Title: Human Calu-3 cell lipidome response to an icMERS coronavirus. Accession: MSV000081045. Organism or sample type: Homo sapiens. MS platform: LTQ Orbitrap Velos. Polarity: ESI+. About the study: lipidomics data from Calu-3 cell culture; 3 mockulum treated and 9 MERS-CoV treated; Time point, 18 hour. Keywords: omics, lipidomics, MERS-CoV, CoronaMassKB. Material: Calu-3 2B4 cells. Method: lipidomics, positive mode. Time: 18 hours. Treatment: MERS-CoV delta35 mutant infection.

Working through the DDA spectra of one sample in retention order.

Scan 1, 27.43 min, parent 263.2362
95.0853/5 "C7H11+ (C11H20O lost)"
104.9923/1
107.0853/1 "C8H11+ (C10H20O lost)"
109.1011/6 "C8H13+ (C10H18O lost)"
119.0858/1 "C9H11+ (C9H20O lost)"
121.1012/2 "C9H13+ (C9H18O lost)"
123.1168/5 "C9H15+ (C9H16O lost)"
133.1012/1 "C10H13+ (C8H18O lost)"
135.1170/2 "C10H15+ (C8H16O lost)"
136.1205/1
137.1326/3 "C10H17+ (C8H14O lost)"
147.1171/1 "C11H15+ (C7H16O lost)"
149.1326/3 "C11H17+ (C7H14O lost)"
151.1483/2 "C11H19+ (C7H12O lost)"
161.1327/2 "C12H17+ (C6H14O lost)"
163.1483/3 "C12H19+ (C6H12O lost)"
165.1637/2 "C12H21+ (C6H10O lost)"
175.1481/2 "C13H19+ (C5H12O lost)"
177.1634/1 "C13H21+ (C5H10O lost)"
189.1636/1 "C14H21+ (C4H10O lost)"
245.2265/14 "C18H29+ (H2O lost)"
263.2369/100 "C18H31O+ precursor"
The ion is C18H31O+. Estimated probability 1.00.

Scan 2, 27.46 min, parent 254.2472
95.0854/3 "C7H11+ (C9H21NO lost)"
97.1011/5 "C7H13+ (C9H19NO lost)"
100.0756/3 "C5H10NO+ (C11H22 lost)"
109.1012/3 "C8H13+ (C8H19NO lost)"
111.0805/2 "C7H11O+ (C9H21N lost)"
111.1169/3 "C8H15+ (C8H17NO lost)"
114.0914/5 "C6H12NO+ (C10H20 lost)"
121.1013/3 "C9H13+ (C7H19NO lost)"
123.1169/3 "C9H15+ (C7H17NO lost)"
125.0962/2 "C8H13O+ (C8H19N lost)"
128.1071/5 "C7H14NO+ (C9H18 lost)"
135.1170/5 "C10H15+ (C6H17NO lost)"
137.1327/3 "C10H17+ (C6H15NO lost)"
139.1120/2 "C9H15O+ (C7H17N lost)"
142.1229/3 "C8H16NO+ (C8H16 lost)"
149.1328/5
156.1385/3 "C9H18NO+ (C7H14 lost)"
163.1484/4
170.1542/2 "C10H20NO+ (C6H12 lost)"
219.2111/26 "C16H27+ (H2O + NH3 lost)"
237.2216/25 "C16H29O+ (NH3 lost)"
254.2480/100 "C16H32NO+ precursor"
C16H32NO+; most likely C16H31NO as [M+H]+. No structure assigned. Class: Fatty Acyls. Estimated probability 0.91.

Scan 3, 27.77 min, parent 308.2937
95.0853/14 "C7H11+"
97.1010/8 "C7H13+"
109.1011/12 "C8H13+ (C12H25NO lost)"
111.1167/6 "C8H15+ (C12H23NO lost)"
114.0913/7 "C6H12NO+ (C14H26 lost)"
121.1012/7 "C9H13+ (C11H25NO lost)"
123.1169/10 "C9H15+ (C11H23NO lost)"
128.1070/7 "C7H14NO+ (C13H24 lost)"
133.1013/6 "C10H13+ (C10H25NO lost)"
135.1169/7 "C10H15+ (C10H23NO lost)"
137.1325/6 "C10H17+ (C10H21NO lost)"
147.1169/7 "C11H15+ (C9H23NO lost)"
161.1326/6 "C12H17+ (C8H21NO lost)"
175.1483/6
177.1638/6 "C13H21+ (C7H17NO lost)"
179.1795/6 "C13H23+ (C7H15NO lost)"
191.1796/6 "C14H23+ (C6H15NO lost)"
193.1952/6 "C14H25+ (C6H13NO lost)"
207.2110/6 "C15H27+ (C5H11NO lost)"
273.2579/54 "C20H33+ (H2O + NH3 lost)"
291.2683/85 "C20H35O+ (NH3 lost)"
308.2948/100 "C20H38NO+ precursor"
The ion is C20H38NO+. Estimated probability 0.99.

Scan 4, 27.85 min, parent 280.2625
95.0854/6 "C7H11+ (C11H23NO lost)"
97.1010/3 "C7H13+ (C11H21NO lost)"
109.1012/6 "C8H13+ (C10H21NO lost)"
114.0914/4 "C6H12NO+ (C12H22 lost)"
121.1013/3 "C9H13+ (C9H21NO lost)"
123.1169/5 "C9H15+ (C9H19NO lost)"
128.1071/4 "C7H14NO+ (C11H20 lost)"
135.1170/4 "C10H15+ (C8H19NO lost)"
137.1327/3 "C10H17+ (C8H17NO lost)"
142.1230/4 "C8H16NO+ (C10H18 lost)"
147.1171/3 "C11H15+ (C7H19NO lost)"
149.1327/5 "C11H17+ (C7H17NO lost)"
151.1484/4 "C11H19+ (C7H15NO lost)"
161.1327/3
163.1484/4 "C12H19+ (C6H15NO lost)"
165.1640/5 "C12H21+ (C6H13NO lost)"
175.1483/3
179.1797/5 "C13H23+ (C5H11NO lost)"
184.1698/4 "C11H22NO+ (C7H12 lost)"
245.2266/37 "C18H29+ (H2O + NH3 lost)"
263.2372/59 "C18H31O+ (NH3 lost)"
280.2641/100 "C18H34NO+ precursor"
The ion is C18H34NO+. Class: Fatty Acyls. Estimated probability 1.00.

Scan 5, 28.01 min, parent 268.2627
95.0854/3 "C7H11+ (C10H23NO lost)"
97.1010/5 "C7H13+ (C10H21NO lost)"
100.0755/2 "C5H10NO+ (C12H24 lost)"
109.1011/3 "C8H13+ (C9H21NO lost)"
111.0805/2 "C7H11O+ (C10H23N lost)"
111.1168/3 "C8H15+ (C9H19NO lost)"
114.0913/4 "C6H12NO+ (C11H22 lost)"
121.1012/3 "C9H13+ (C8H21NO lost)"
123.1169/2 "C9H15+ (C8H19NO lost)"
128.1071/3 "C7H14NO+ (C10H20 lost)"
135.1169/4 "C10H15+ (C7H19NO lost)"
142.1228/3 "C8H16NO+ (C9H18 lost)"
149.1326/4
156.1385/3 "C9H18NO+ (C8H16 lost)"
163.1483/3
170.1541/2 "C10H20NO+ (C7H14 lost)"
177.1638/2
198.1857/2 "C12H24NO+ (C5H10 lost)"
227.9260/2
233.2267/20 "C17H29+ (H2O + NH3 lost)"
251.2371/20 "C17H31O+ (NH3 lost)"
268.2636/100 "C17H34NO+ precursor"
The ion is C17H34NO+. Estimated probability 0.98.

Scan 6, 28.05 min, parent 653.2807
99.0260/6 "C2H5F2O2+"
329.0973/23
353.0013/7
369.1825/5
385.1598/4
409.0635/27
485.0950/8 "C24H16F3N2O6+ (C12H24 lost)"
541.1570/75 "C28H24F3N2O6+ (C8H16 lost)"
597.2198/100 "C32H32F3N2O6+ (C4H8 lost)"
653.2820/27 "C36H40F3N2O6+ precursor"
Level 4: C36H39F3N2O6 | [M+H]+.

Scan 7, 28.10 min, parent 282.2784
95.0853/3 "C7H11+ (C11H25NO lost)"
97.1010/5 "C7H13+ (C11H23NO lost)"
100.0756/2 "C5H10NO+ (C13H26 lost)"
109.1011/3 "C8H13+ (C10H23NO lost)"
111.1168/4 "C8H15+ (C10H21NO lost)"
114.0913/5 "C6H12NO+ (C12H24 lost)"
121.1011/2 "C9H13+ (C9H23NO lost)"
123.1168/2 "C9H15+ (C9H21NO lost)"
125.0961/2 "C8H13O+ (C10H23N lost)"
128.1070/4 "C7H14NO+ (C11H22 lost)"
135.1169/4 "C10H15+ (C8H21NO lost)"
139.1120/2 "C9H15O+ (C9H21N lost)"
142.1229/3 "C8H16NO+ (C10H20 lost)"
149.1326/4 "C11H17+ (C7H19NO lost)"
156.1385/2 "C9H18NO+ (C9H18 lost)"
163.1482/3
170.1542/2 "C10H20NO+ (C8H16 lost)"
247.2421/13 "C18H31+ (H2O + NH3 lost)"
248.2458/5
265.2528/12 "C18H33O+ (NH3 lost)"
266.2560/4
282.2792/100 "C18H36NO+ precursor"
[M+H]+ of FA 18:1 amide, C18H35NO; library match, given at the level the spectrum supports. Double-bond position and branching are not determined.

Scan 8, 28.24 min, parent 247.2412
93.0697/2 "C7H9+ (C11H22 lost)"
95.0854/4 "C7H11+ (C11H20 lost)"
97.1011/1 "C7H13+ (C11H18 lost)"
107.0854/4 "C8H11+ (C10H20 lost)"
109.1012/4 "C8H13+ (C10H18 lost)"
121.1013/10 "C9H13+ (C9H18 lost)"
123.1168/2 "C9H15+ (C9H16 lost)"
135.1169/16 "C10H15+ (C8H16 lost)"
137.1327/1 "C10H17+ (C8H14 lost)"
149.1327/13 "C11H17+ (C7H14 lost)"
151.1484/2 "C11H19+ (C7H12 lost)"
163.1483/9 "C12H19+ (C6H12 lost)"
165.1640/2 "C12H21+ (C6H10 lost)"
177.1640/6 "C13H21+ (C5H10 lost)"
179.1797/1 "C13H23+ (C5H8 lost)"
191.1796/5 "C14H23+ (C4H8 lost)"
205.1955/2 "C15H25+ (C3H6 lost)"
206.9775/1
219.2104/1
247.2422/100 "C18H31+ precursor"
The ion is C18H31+. Estimated probability 1.00.

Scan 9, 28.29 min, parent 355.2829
95.0852/11 "C7H11+"
97.1009/6 "C7H13+"
109.1011/10 "C8H13+"
121.1012/7 "C9H13+"
123.1168/9 "C9H15+"
135.1169/9 "C10H15+"
137.1324/6 "C10H17+"
139.1119/7 "C9H15O+"
149.1326/9 "C11H17+"
153.1276/8 "C10H17O+"
163.1483/8 "C12H19+ (C9H20O4 lost)"
167.1431/8 "C11H19O+ (C10H20O3 lost)"
219.2108/28 "C16H27+ (C5H12O4 lost)"
229.1950/6
237.2213/31 "C16H29O+ (C5H10O3 lost)"
247.2057/10
265.2163/26 "C17H29O2+ (C4H10O2 lost)"
283.2267/100 "C17H31O3+ (C4H8O lost)"
285.0099/6
301.2372/74 "C17H33O4+ (C4H6 lost)"
337.2737/17 "C21H37O3+ (H2O lost)"
355.2837/53 "C21H39O4+ precursor"
The ion is C21H39O4+. Estimated probability 0.96.
Structure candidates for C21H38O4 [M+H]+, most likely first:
1,6-dioxacyclotricosane-7,23-dione, O=C1CCCCCCCCCCCCCCCC(=O)OCCCCO1 (0.25)
none of these (0.75)

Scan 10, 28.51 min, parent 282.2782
95.0854/8 "C7H11+ (C11H25NO lost)"
97.1010/13 "C7H13+ (C11H23NO lost)"
100.0755/6 "C5H10NO+ (C13H26 lost)"
109.1011/7 "C8H13+ (C10H23NO lost)"
111.0804/4 "C7H11O+ (C11H25N lost)"
111.1168/9 "C8H15+ (C10H21NO lost)"
114.0913/10 "C6H12NO+ (C12H24 lost)"
121.1012/7 "C9H13+ (C9H23NO lost)"
123.1168/5 "C9H15+ (C9H21NO lost)"
125.0961/4 "C8H13O+ (C10H23N lost)"
128.1070/9 "C7H14NO+ (C11H22 lost)"
135.1169/11 "C10H15+ (C8H21NO lost)"
139.1119/5 "C9H15O+ (C9H21N lost)"
142.1228/7 "C8H16NO+ (C10H20 lost)"
149.1326/10 "C11H17+ (C7H19NO lost)"
156.1384/5 "C9H18NO+ (C9H18 lost)"
163.1483/7
170.1540/4 "C10H20NO+ (C8H16 lost)"
177.1638/5
247.2422/35 "C18H31+ (H2O + NH3 lost)"
265.2528/31 "C18H33O+ (NH3 lost)"
282.2792/100 "C18H36NO+ precursor"
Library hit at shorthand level: FA 18:1 amide | C18H35NO | [M+H]+. Belongs to fatty acid amide.

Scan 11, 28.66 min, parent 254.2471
95.0854/3 "C7H11+ (C9H21NO lost)"
97.1011/4 "C7H13+ (C9H19NO lost)"
100.0756/3 "C5H10NO+ (C11H22 lost)"
109.1012/3 "C8H13+ (C8H19NO lost)"
111.0805/2 "C7H11O+ (C9H21N lost)"
111.1168/2 "C8H15+ (C8H17NO lost)"
114.0914/5 "C6H12NO+ (C10H20 lost)"
121.1013/3 "C9H13+ (C7H19NO lost)"
123.1169/3 "C9H15+ (C7H17NO lost)"
125.0962/2 "C8H13O+ (C8H19N lost)"
128.1071/4 "C7H14NO+ (C9H18 lost)"
135.1170/6 "C10H15+ (C6H17NO lost)"
137.1327/3 "C10H17+ (C6H15NO lost)"
139.1120/2 "C9H15O+ (C7H17N lost)"
142.1229/3 "C8H16NO+ (C8H16 lost)"
149.1327/5
156.1385/3 "C9H18NO+ (C7H14 lost)"
163.1484/4
170.1541/2 "C10H20NO+ (C6H12 lost)"
219.2111/26 "C16H27+ (H2O + NH3 lost)"
237.2216/24 "C16H29O+ (NH3 lost)"
254.2480/100 "C16H32NO+ precursor"
C16H32NO+; most likely C16H31NO as [M+H]+. No structure assigned. Class: Fatty Acyls. Estimated probability 0.91.

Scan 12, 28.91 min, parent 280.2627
95.0854/6 "C7H11+ (C11H23NO lost)"
109.1012/6 "C8H13+ (C10H21NO lost)"
114.0914/4 "C6H12NO+ (C12H22 lost)"
123.1169/5 "C9H15+ (C9H19NO lost)"
128.1071/4 "C7H14NO+ (C11H20 lost)"
135.1170/4 "C10H15+ (C8H19NO lost)"
137.1326/3 "C10H17+ (C8H17NO lost)"
142.1228/4 "C8H16NO+ (C10H18 lost)"
147.1171/3 "C11H15+ (C7H19NO lost)"
149.1327/5 "C11H17+ (C7H17NO lost)"
151.1483/4 "C11H19+ (C7H15NO lost)"
156.1385/3 "C9H18NO+ (C9H16 lost)"
161.1327/4
163.1484/4 "C12H19+ (C6H15NO lost)"
165.1640/6 "C12H21+ (C6H13NO lost)"
170.1541/3 "C10H20NO+ (C8H14 lost)"
175.1483/4
179.1796/5 "C13H23+ (C5H11NO lost)"
184.1699/4 "C11H22NO+ (C7H12 lost)"
245.2266/40 "C18H29+ (H2O + NH3 lost)"
263.2372/65 "C18H31O+ (NH3 lost)"
280.2638/100 "C18H34NO+ precursor"
The ion is C18H34NO+. Estimated probability 1.00.

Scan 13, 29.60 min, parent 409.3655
95.0852/20 "C7H11+"
97.1010/50 "C7H13+"
109.1010/19 "C8H13+"
111.1167/44 "C8H15+"
121.1012/8 "C9H13+"
123.1168/17 "C9H15+"
125.1325/20 "C9H17+"
135.1168/11 "C10H15+"
137.1325/8 "C10H17+"
149.1324/9 "C11H17+"
151.1483/10 "C11H19+"
153.1272/8 "C10H17O+"
165.1278/9 "C11H17O+"
175.1485/8 "C13H19+"
291.3047/14 "C21H39+ (C5H10O3 lost)"
301.2888/27
309.3151/42 "C21H41O+ (C5H8O2 lost)"
319.2994/79 "C22H39O+ (C4H10O2 lost)"
337.3100/98 "C22H41O2+ (C4H8O lost)"
355.3202/52 "C22H43O3+ (C4H6 lost)"
391.3580/11 "C26H47O2+ (H2O lost)"
409.3661/100 "C26H49O3+ precursor"
The ion is C26H49O3+. Estimated probability 0.93.

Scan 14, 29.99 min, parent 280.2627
95.0854/6 "C7H11+ (C11H23NO lost)"
109.1011/6 "C8H13+ (C10H21NO lost)"
114.0913/4 "C6H12NO+ (C12H22 lost)"
123.1168/5 "C9H15+ (C9H19NO lost)"
128.1070/4 "C7H14NO+ (C11H20 lost)"
135.1169/4 "C10H15+ (C8H19NO lost)"
137.1326/4 "C10H17+ (C8H17NO lost)"
142.1228/4 "C8H16NO+ (C10H18 lost)"
147.1170/3 "C11H15+ (C7H19NO lost)"
149.1327/5 "C11H17+ (C7H17NO lost)"
151.1483/4 "C11H19+ (C7H15NO lost)"
156.1384/3 "C9H18NO+ (C9H16 lost)"
161.1326/3
163.1484/4 "C12H19+ (C6H15NO lost)"
165.1639/6 "C12H21+ (C6H13NO lost)"
170.1541/3 "C10H20NO+ (C8H14 lost)"
175.1483/4
179.1795/4 "C13H23+ (C5H11NO lost)"
184.1698/4 "C11H22NO+ (C7H12 lost)"
245.2264/40 "C18H29+ (H2O + NH3 lost)"
263.2370/64 "C18H31O+ (NH3 lost)"
280.2636/100 "C18H34NO+ precursor"
The ion is C18H34NO+. Estimated probability 1.00.

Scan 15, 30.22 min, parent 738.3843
184.0726/5
213.1248/3 "C7H18FN2O4+"
229.0980/7
329.2415/6
505.2158/4
532.2328/3
532.2883/3
533.2443/8
546.2496/5
548.2494/14
694.3447/5
695.3486/77 "C38H44FN8O4+ (C2H5N lost)"
738.3881/100 "C40H49FN9O4+ precursor"
Formula C40H48FN9O4 ([M+H]+), rings plus double bonds: 21. No structure assigned.

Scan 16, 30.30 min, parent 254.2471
95.0854/3 "C7H11+ (C9H21NO lost)"
97.1011/5 "C7H13+ (C9H19NO lost)"
100.0756/3 "C5H10NO+ (C11H22 lost)"
109.1012/3 "C8H13+ (C8H19NO lost)"
111.0805/2 "C7H11O+ (C9H21N lost)"
111.1169/3 "C8H15+ (C8H17NO lost)"
114.0914/5 "C6H12NO+ (C10H20 lost)"
121.1013/3 "C9H13+ (C7H19NO lost)"
123.1169/3 "C9H15+ (C7H17NO lost)"
125.0963/2 "C8H13O+ (C8H19N lost)"
128.1071/4 "C7H14NO+ (C9H18 lost)"
135.1171/6 "C10H15+ (C6H17NO lost)"
137.1327/2 "C10H17+ (C6H15NO lost)"
139.1120/2 "C9H15O+ (C7H17N lost)"
142.1229/3 "C8H16NO+ (C8H16 lost)"
149.1328/5
156.1386/3 "C9H18NO+ (C7H14 lost)"
163.1485/4
170.1541/2 "C10H20NO+ (C6H12 lost)"
219.2112/26 "C16H27+ (H2O + NH3 lost)"
237.2217/24 "C16H29O+ (NH3 lost)"
254.2481/100 "C16H32NO+ precursor"
C16H32NO+; most likely C16H31NO as [M+H]+. No structure assigned. Estimated probability 0.91.

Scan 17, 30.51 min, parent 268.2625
95.0852/3 "C7H11+ (C10H23NO lost)"
97.1010/4 "C7H13+ (C10H21NO lost)"
100.0754/2 "C5H10NO+ (C12H24 lost)"
109.1011/3 "C8H13+ (C9H21NO lost)"
111.1167/3 "C8H15+ (C9H19NO lost)"
114.0913/4 "C6H12NO+ (C11H22 lost)"
121.1011/2 "C9H13+ (C8H21NO lost)"
123.1168/2 "C9H15+ (C8H19NO lost)"
125.0961/2 "C8H13O+ (C9H21N lost)"
128.1070/4 "C7H14NO+ (C10H20 lost)"
135.1168/4 "C10H15+ (C7H19NO lost)"
139.1119/2 "C9H15O+ (C8H19N lost)"
142.1227/3 "C8H16NO+ (C9H18 lost)"
149.1326/5
156.1382/2 "C9H18NO+ (C8H16 lost)"
163.1482/3
170.1541/2 "C10H20NO+ (C7H14 lost)"
177.1640/2
184.1697/2 "C11H22NO+ (C6H12 lost)"
233.2265/20 "C17H29+ (H2O + NH3 lost)"
251.2369/20 "C17H31O+ (NH3 lost)"
268.2634/100 "C17H34NO+ precursor"
The ion is C17H34NO+. Estimated probability 0.97.

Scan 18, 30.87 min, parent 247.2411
93.0696/2 "C7H9+ (C11H22 lost)"
95.0854/4 "C7H11+ (C11H20 lost)"
97.1009/1 "C7H13+ (C11H18 lost)"
107.0855/4 "C8H11+ (C10H20 lost)"
109.1011/3 "C8H13+ (C10H18 lost)"
121.1012/10 "C9H13+ (C9H18 lost)"
123.1168/2 "C9H15+ (C9H16 lost)"
124.0870/1
135.1169/16 "C10H15+ (C8H16 lost)"
137.1324/1 "C10H17+ (C8H14 lost)"
149.1326/13 "C11H17+ (C7H14 lost)"
151.1482/2 "C11H19+ (C7H12 lost)"
163.1483/9 "C12H19+ (C6H12 lost)"
165.1640/2 "C12H21+ (C6H10 lost)"
177.1639/6 "C13H21+ (C5H10 lost)"
179.1800/1 "C13H23+ (C5H8 lost)"
191.1795/5 "C14H23+ (C4H8 lost)"
205.1954/2 "C15H25+ (C3H6 lost)"
219.2108/1
247.2422/100 "C18H31+ precursor"
The ion is C18H31+. Estimated probability 1.00.

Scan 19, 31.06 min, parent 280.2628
95.0854/6 "C7H11+ (C11H23NO lost)"
109.1011/7 "C8H13+ (C10H21NO lost)"
114.0914/4 "C6H12NO+ (C12H22 lost)"
123.1169/5 "C9H15+ (C9H19NO lost)"
128.1071/5 "C7H14NO+ (C11H20 lost)"
135.1169/4 "C10H15+ (C8H19NO lost)"
137.1327/4 "C10H17+ (C8H17NO lost)"
142.1229/4 "C8H16NO+ (C10H18 lost)"
147.1171/4 "C11H15+ (C7H19NO lost)"
149.1327/5 "C11H17+ (C7H17NO lost)"
151.1484/5 "C11H19+ (C7H15NO lost)"
156.1385/4 "C9H18NO+ (C9H16 lost)"
161.1326/4
163.1484/4 "C12H19+ (C6H15NO lost)"
165.1640/6 "C12H21+ (C6H13NO lost)"
170.1541/4 "C10H20NO+ (C8H14 lost)"
175.1483/4
179.1795/5 "C13H23+ (C5H11NO lost)"
184.1698/4 "C11H22NO+ (C7H12 lost)"
245.2266/40 "C18H29+ (H2O + NH3 lost)"
263.2372/66 "C18H31O+ (NH3 lost)"
280.2638/100 "C18H34NO+ precursor"
The ion is C18H34NO+. Class: Fatty Acyls. Estimated probability 1.00.

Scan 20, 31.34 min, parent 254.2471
95.0854/3 "C7H11+ (C9H21NO lost)"
97.1010/5 "C7H13+ (C9H19NO lost)"
100.0755/3 "C5H10NO+ (C11H22 lost)"
109.1011/3 "C8H13+ (C8H19NO lost)"
111.1167/2 "C8H15+ (C8H17NO lost)"
114.0913/5 "C6H12NO+ (C10H20 lost)"
121.1012/3 "C9H13+ (C7H19NO lost)"
123.1168/4 "C9H15+ (C7H17NO lost)"
125.0961/2 "C8H13O+ (C8H19N lost)"
128.1070/4 "C7H14NO+ (C9H18 lost)"
135.1169/6 "C10H15+ (C6H17NO lost)"
137.1326/3 "C10H17+ (C6H15NO lost)"
139.1119/2 "C9H15O+ (C7H17N lost)"
142.1228/3 "C8H16NO+ (C8H16 lost)"
149.1326/6
156.1384/3 "C9H18NO+ (C7H14 lost)"
163.1483/4
170.1540/2 "C10H20NO+ (C6H12 lost)"
184.1698/2 "C11H22NO+ (C5H10 lost)"
219.2109/26 "C16H27+ (H2O + NH3 lost)"
237.2214/25 "C16H29O+ (NH3 lost)"
254.2479/100 "C16H32NO+ precursor"
C16H32NO+; most likely C16H31NO as [M+H]+. No structure assigned. Class: Fatty Acyls. Estimated probability 0.91.

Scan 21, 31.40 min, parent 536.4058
104.1069/20 "C5H14NO+"
124.9999/2 "C2H6O4P+"
149.0450/1
166.0629/1
181.0262/6 "C5H10O5P+"
184.0734/8 "C5H15NO4P+"
240.0998/10 "C8H19NO5P+"
281.0515/3
299.0617/2
415.0378/1
536.4075/100 "C28H59NO6P+ precursor"
C28H59NO6P+; most likely C28H58NO6P as [M+H]+. No structure assigned. Class: Glycerophospholipids. Estimated probability 0.98.

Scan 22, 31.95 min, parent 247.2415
93.0696/2 "C7H9+ (C11H22 lost)"
95.0853/4 "C7H11+ (C11H20 lost)"
97.1010/1 "C7H13+ (C11H18 lost)"
107.0854/4 "C8H11+ (C10H20 lost)"
109.1010/4 "C8H13+ (C10H18 lost)"
121.1012/11 "C9H13+ (C9H18 lost)"
123.1167/2 "C9H15+ (C9H16 lost)"
135.1169/17 "C10H15+ (C8H16 lost)"
137.1326/1 "C10H17+ (C8H14 lost)"
149.1326/13 "C11H17+ (C7H14 lost)"
151.1483/2 "C11H19+ (C7H12 lost)"
163.1483/8 "C12H19+ (C6H12 lost)"
165.1638/2 "C12H21+ (C6H10 lost)"
177.1638/6 "C13H21+ (C5H10 lost)"
179.1797/1 "C13H23+ (C5H8 lost)"
191.1796/5 "C14H23+ (C4H8 lost)"
205.1952/2 "C15H25+ (C3H6 lost)"
206.9772/1
219.2112/1
247.2421/100 "C18H31+ precursor"
The ion is C18H31+. Estimated probability 1.00.

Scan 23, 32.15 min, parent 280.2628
95.0854/6 "C7H11+ (C11H23NO lost)"
109.1012/7 "C8H13+ (C10H21NO lost)"
114.0914/4 "C6H12NO+ (C12H22 lost)"
121.1014/3 "C9H13+ (C9H21NO lost)"
123.1169/5 "C9H15+ (C9H19NO lost)"
128.1071/5 "C7H14NO+ (C11H20 lost)"
135.1171/4 "C10H15+ (C8H19NO lost)"
137.1327/3 "C10H17+ (C8H17NO lost)"
142.1229/4 "C8H16NO+ (C10H18 lost)"
147.1170/4 "C11H15+ (C7H19NO lost)"
149.1328/5 "C11H17+ (C7H17NO lost)"
151.1485/5 "C11H19+ (C7H15NO lost)"
156.1386/4 "C9H18NO+ (C9H16 lost)"
161.1328/4
163.1484/4 "C12H19+ (C6H15NO lost)"
165.1640/6 "C12H21+ (C6H13NO lost)"
175.1484/4
179.1797/5 "C13H23+ (C5H11NO lost)"
184.1700/4 "C11H22NO+ (C7H12 lost)"
245.2267/41 "C18H29+ (H2O + NH3 lost)"
263.2373/67 "C18H31O+ (NH3 lost)"
280.2639/100 "C18H34NO+ precursor"
The ion is C18H34NO+. Class: Fatty Acyls. Estimated probability 1.00.

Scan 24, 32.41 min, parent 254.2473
95.0854/3 "C7H11+ (C9H21NO lost)"
97.1011/5 "C7H13+ (C9H19NO lost)"
100.0756/3 "C5H10NO+ (C11H22 lost)"
109.1011/3 "C8H13+ (C8H19NO lost)"
111.1168/2 "C8H15+ (C8H17NO lost)"
114.0914/5 "C6H12NO+ (C10H20 lost)"
121.1013/3 "C9H13+ (C7H19NO lost)"
123.1169/3 "C9H15+ (C7H17NO lost)"
125.0961/2 "C8H13O+ (C8H19N lost)"
128.1071/4 "C7H14NO+ (C9H18 lost)"
135.1170/5 "C10H15+ (C6H17NO lost)"
137.1327/2 "C10H17+ (C6H15NO lost)"
139.1120/2 "C9H15O+ (C7H17N lost)"
142.1228/3 "C8H16NO+ (C8H16 lost)"
149.1327/5
156.1385/3 "C9H18NO+ (C7H14 lost)"
163.1484/4
170.1541/2 "C10H20NO+ (C6H12 lost)"
184.1698/2 "C11H22NO+ (C5H10 lost)"
219.2110/26 "C16H27+ (H2O + NH3 lost)"
237.2216/25 "C16H29O+ (NH3 lost)"
254.2480/100 "C16H32NO+ precursor"
C16H32NO+; most likely C16H31NO as [M+H]+. No structure assigned. Class: Fatty Acyls. Estimated probability 0.91.

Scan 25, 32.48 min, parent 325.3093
95.0852/59 "C7H11+"
97.1007/75 "C7H13+"
109.1011/100 "C8H13+"
111.1169/69 "C8H15+"
121.1012/56 "C9H13+"
123.1168/39 "C9H15+"
135.1171/51 "C10H15+ (C11H26O2 lost)"
142.1221/40
149.1335/43 "C11H17+ (C10H24O2 lost)"
156.1381/32
170.1548/37
184.1696/31
198.1861/40
206.9755/44
233.1649/48
264.9869/63
265.9882/57
289.2888/66 "C21H37+ (2 H2O lost)"
290.2925/77
307.2589/35
307.2993/86 "C21H39O+ (H2O lost)"
308.3049/60
The ion is C21H41O2+. Estimated probability 0.95.
